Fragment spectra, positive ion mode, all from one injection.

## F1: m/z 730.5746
- dominant: 339.2898 [C21H39O3+] 184.0742 [C5H15NO4P+]
- minor: 392.2943 [C20H43NO4P+] 340.2931
- trace: 589.5574 [C39H73O3+] 308.2954 [C20H38NO+] 307.3007 [C21H39O+] 265.2522 185.0779 168.0787 [C5H15NO3P+]
Assignment: Ion formula C41H81NO7P+; adduct and structure open. Likely class: Glycerophospholipids. (p = 0.99). tR 590 s.

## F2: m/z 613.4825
- dominant: 613.4818 [C39H65O5+ (precursor)]
- major: 335.2594 [C21H35O3+]
- minor: 595.4726 [C39H63O4+ (loss of H2O)] 337.2739 [C21H37O3+] 261.2221 [C18H29O+] 259.2056 [C18H27O+] 149.1342 [C11H17+] 147.1179 [C11H15+] 133.1022 [C10H13+] 109.1030
Assignment: Ion C39H65O5+, likely [M+H]+ of C39H64O5; structure open. Likely class: Glycerolipids. (p = 0.94). tR 608 s.

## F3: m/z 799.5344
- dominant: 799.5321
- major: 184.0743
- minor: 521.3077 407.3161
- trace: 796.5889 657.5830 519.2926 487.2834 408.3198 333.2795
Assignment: Unknown. tR 627 s.

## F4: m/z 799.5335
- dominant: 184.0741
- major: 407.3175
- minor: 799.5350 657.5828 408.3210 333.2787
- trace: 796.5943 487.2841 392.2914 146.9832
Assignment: Unknown. tR 629 s.

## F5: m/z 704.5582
- dominant: 313.2735 [C19H37O3+] 184.0730 [C9H12O4+•]
- minor: 702.5681 339.2926 [C21H39O3+] 314.2788
- trace: 563.5372 392.2950 [C20H43NO4P+] 307.3009 [C21H39O+] 294.3160 [C20H40N+] 239.2401
Assignment: Ion formula C39H79NO7P+; adduct and structure open. Likely class: Glycerophospholipids. (p = 1.00). tR 634 s.

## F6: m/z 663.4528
- dominant: 495.2667 [C30H40O4P+]
- major: 607.3898 551.3296 [C34H48O4P+] 496.2696
- minor: 663.4531 [C42H64O4P+ (precursor)] 608.3936 552.3321 439.2039 [C26H32O4P+]
- trace: 553.3441 440.2043
Assignment: C42H63O4P, seen as [M+H]+. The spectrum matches Tris(2,4-di-tert-butylphenyl)phosphate, CC(C)(C)c1ccc(OP(=O)(Oc2ccc(C(C)(C)C)cc2C(C)(C)C)Oc2ccc(C(C)(C)C)cc2C(C)(C)C)c(C(C)(C)C)c1 (MSI level 2). Compound class: Organic phosphoric acids and derivatives. tR 707 s.

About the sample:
Source given for the study: food metagenome
Mass spectrometer: maXis
Preparation in this study: Standard ethanol extraction of food; C18 reversed-phase UHPLC; Bruker maXis Impact qTOF, positive polarity LC-MS/MS.
Extract: ethanol
Method: C18 UHPLC, positive mode, maXis Impact
Material: strawberry
Project: GFOP - Food - plate25 complex mixed
